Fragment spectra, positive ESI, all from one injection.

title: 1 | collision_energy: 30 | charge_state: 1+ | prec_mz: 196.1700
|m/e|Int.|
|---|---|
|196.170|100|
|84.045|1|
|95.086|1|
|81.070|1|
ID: Composition C12H22NO+; not identified further. Confidence 1.00. Retention 568 s.
Fragment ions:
  196.170 C12H22NO+ precursor
  95.086 C7H11+
  84.045 C4H6NO+
  81.070 C6H9+

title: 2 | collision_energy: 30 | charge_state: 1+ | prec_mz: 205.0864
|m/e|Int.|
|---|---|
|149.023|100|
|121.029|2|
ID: Composition C12H13O3+; not identified further. Possibly formed in the source. Confidence 0.96. Retention 569 s.
Fragment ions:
  149.023 C8H5O3+ (loss of C4H8)

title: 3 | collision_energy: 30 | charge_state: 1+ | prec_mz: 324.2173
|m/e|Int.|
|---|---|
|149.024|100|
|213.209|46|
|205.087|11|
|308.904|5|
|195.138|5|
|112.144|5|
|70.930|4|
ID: Composition C18H30NO4+; not identified further. Likely class: Benzene and substituted derivatives. Confidence 0.96. Retention 570 s.
Fragment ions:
  195.138 C12H19O2+
  149.024 C8H5O3+

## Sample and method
Sample origin: Arabidopsis thaliana
Acquired on: Thermo Q Exactive HF hybrid Orbitrap
Method: lipidomics, CSH C18, positive mode
Material: plant tissue
Study: Arabidopsis Nit1 knockout metabolomics
Accession: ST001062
